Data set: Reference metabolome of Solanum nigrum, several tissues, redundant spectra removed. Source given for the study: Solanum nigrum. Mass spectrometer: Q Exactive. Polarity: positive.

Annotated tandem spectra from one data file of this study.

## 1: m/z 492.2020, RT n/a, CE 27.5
- 103.0547(7) C8H7+
- 115.0547(6) C9H7+
- 121.0652(32) C8H9O+
- 137.0599(100) C8H9O2+
- 143.0494(6) C10H7O+
- 160.0521(9)
- 161.0598(6) C10H9O2+
- 175.0756(31) C11H11O2+
- 187.0754(11) C12H11O2+
- 201.0547(13) C12H9O3+
- 205.0861(10) C12H13O3+
- 311.1280(11) C19H19O4+ (C9H11NO3 lost)
- 355.1176(7) C20H19O6+ (C8H11NO lost)
- 492.2026(13) precursor
Assignment: Tentative composition C28H30NO7+. Confidence 0.83.

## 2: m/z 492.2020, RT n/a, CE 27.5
- 103.0547(6) C8H7+
- 115.0546(7) C9H7+
- 121.0651(29) C8H9O+
- 122.0363(5)
- 131.0494(5) C9H7O+
- 137.0598(100) C8H9O2+
- 143.0494(5) C10H7O+
- 160.0519(7)
- 161.0600(7) C10H9O2+
- 175.0755(33) C11H11O2+
- 187.0755(10) C12H11O2+
- 205.0860(11) C12H13O3+
- 311.1279(10) C19H19O4+ (C9H11NO3 lost)
- 492.2024(10) precursor
Assignment: Tentative composition C28H30NO7+. Confidence 0.83.

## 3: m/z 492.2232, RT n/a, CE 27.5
- 69.0344(9) C4H5O+
- 78.0346(16) C5H4N+
- 81.0342(20) C5H5O+
- 85.0291(7) C4H5O2+
- 106.0292(56) C6H4NO+
- 109.0289(10) C6H5O2+
- 124.0396(100) C6H6NO2+
- 127.0393(5) C6H7O3+
- 137.0963(14) C9H13O+
- 207.1382(5) C13H19O2+
- 250.0713(16) C12H12NO5+
- 268.0818(67) C12H14NO6+
- 474.2128(30) C25H32NO8+ (H2O lost)
- 492.2227(7) precursor
Assignment: The ion is C25H34NO9+. Confidence 0.93.

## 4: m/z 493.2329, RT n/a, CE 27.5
- 56.0504(23) C3H6N+
- 61.0116(19) C2H5S+
- 70.0660(14) C4H8N+
- 86.0971(100) C5H12N+
- 104.0533(27) C4H10NS+
- 112.0762(28) C6H10NO+
- 148.0605(17) C5H10NO4+
- 160.0792(40) C7H14NOS+
- 187.1442(22) C9H19N2O2+
- 215.0851(28) C9H15N2O2S+
- 233.0960(14)
- 261.1447(62) C11H21N2O5+
- 328.1693(32) C15H26N3O3S+ (C5H11NO5 lost)
- 493.2336(12) precursor
Assignment: C20H37N4O8S+; most likely C20H36N4O8S as [M+H]+. No structure assigned. Confidence 0.98.

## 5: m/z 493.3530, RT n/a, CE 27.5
- 67.0551(8) C5H7+
- 79.0551(5) C6H7+
- 81.0342(6) C5H5O+
- 81.0707(9) C6H9+
- 91.0549(6) C7H7+
- 93.0705(5) C7H9+
- 95.0500(3)
- 95.0861(6) C7H11+
- 105.0704(4) C8H9+
- 107.0863(3)
- 109.1018(7) C8H13+
- 119.0861(5) C9H11+
- 137.0962(11) C9H13O+
- 165.0913(100) C10H13O2+
Assignment: The ion is C29H49O6+. Confidence 1.00.

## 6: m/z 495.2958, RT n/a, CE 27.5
- 69.0708(53) C5H9+
- 85.0655(36) C5H9O+
- 95.0498(30) C6H7O+
- 199.1118(61) C14H15O+
- 239.1433(23) C17H19O+
- 281.1540(48)
- 299.1647(20)
- 317.1748(64) C19H25O4+ (C8H18O4 lost)
- 327.1959(21)
- 423.2534(33) C27H35O4+ (H8O4 lost)
- 441.2644(39) C27H37O5+ (3 H2O lost)
- 459.2746(99) C27H39O6+ (2 H2O lost)
- 477.2849(41) C27H41O7+ (H2O lost)
- 495.2957(100) precursor
Assignment: The ion is C27H43O8+. Confidence 0.99.

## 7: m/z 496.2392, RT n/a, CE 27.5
- 67.0551(13) C5H7+
- 81.0343(16) C5H5O+
- 81.0706(48) C6H9+
- 95.0862(17) C7H11+
- 105.0704(22) C8H9+
- 107.0861(11) C8H11+
- 119.0859(12) C9H11+
- 121.1016(15) C9H13+
- 123.1171(37) C9H15+
- 147.1170(44) C11H15+
- 165.1277(100) C11H17O+
- 193.1227(11) C12H17O2+
- 285.1701(16) C15H25O5+
- 299.1494(12) C15H23O6+ (C6H15NO6 lost)
Assignment: C21H38NO12+; most likely C21H34O12 as [M+NH4]+. No structure assigned. Confidence 0.95.

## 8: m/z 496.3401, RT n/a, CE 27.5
- 57.0708(3)
- 60.0817(17) C3H10N+
- 71.0738(6)
- 71.0864(2)
- 86.0971(48) C5H12N+
- 98.9849(3)
- 104.1075(99) C5H14NO+
- 125.0002(27) C2H6O4P+
- 184.0735(100) C5H15NO4P+
- 478.3300(9) C24H49NO6P+ (H2O lost)
- 496.3402(38) precursor
Assignment: LPC 16:0, C24H50NO7P, [M+H]+; lysophosphatidylcholine by its class-specific fragments.

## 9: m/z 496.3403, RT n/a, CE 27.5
- 60.0816(6) C3H10N+
- 71.0738(3)
- 86.0971(28) C5H12N+
- 98.9846(3)
- 104.1074(3)
- 125.0001(20) C2H6O4P+
- 184.0734(100) C5H15NO4P+
- 496.3394(4) precursor
Assignment: Level 3: LPC 16:0 | C24H50NO7P | [M+H]+. The spectrum gives chain length, not branching or attachment site.

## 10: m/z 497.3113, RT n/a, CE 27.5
- 67.0551(22) C5H7+
- 69.0707(26) C5H9+
- 81.0707(23) C6H9+
- 85.0655(40) C5H9O+
- 95.0862(26) C7H11+
- 105.0705(23) C8H9+
- 123.0806(23) C8H11O+
- 131.0856(22) C10H11+
- 283.1700(23)
- 407.2584(28) C27H35O3+ (H10O5 lost)
- 425.2690(54) C27H37O4+ (H8O4 lost)
- 443.2797(44) C27H39O5+ (3 H2O lost)
- 461.2904(41) C27H41O6+ (2 H2O lost)
- 497.3115(100) precursor
Assignment: The ion is C27H45O8+. Confidence 1.00.

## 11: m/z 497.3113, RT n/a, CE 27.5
- 67.0551(22) C5H7+
- 69.0707(26) C5H9+
- 81.0707(23) C6H9+
- 85.0655(40) C5H9O+
- 95.0862(26) C7H11+
- 105.0705(23) C8H9+
- 123.0806(23) C8H11O+
- 131.0856(22) C10H11+
- 283.1700(23)
- 407.2584(28) C27H35O3+ (H10O5 lost)
- 425.2690(54) C27H37O4+ (H8O4 lost)
- 443.2797(44) C27H39O5+ (3 H2O lost)
- 461.2904(41) C27H41O6+ (2 H2O lost)
- 497.3115(100) precursor
Assignment: The ion is C27H45O8+. Confidence 1.00.

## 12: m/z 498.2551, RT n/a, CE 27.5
- 59.0501(37) C3H7O+
- 69.0343(35) C4H5O+
- 69.0707(28) C5H9+
- 85.0291(79) C4H5O2+
- 87.0083(42) C3H3O3+
- 97.0290(44) C5H5O2+
- 105.0188(72) C3H5O4+
- 105.0551(30) C4H9O3+
- 109.0289(32) C6H5O2+
- 111.1173(47) C8H15+
- 127.0393(71) C6H7O3+
- 129.1276(100) C8H17O+
- 145.0498(31) C6H9O4+
- 231.0499(30) C9H11O7+
Assignment: C21H40NO12+; most likely C21H36O12 as [M+NH4]+. No structure assigned. Confidence 0.98.
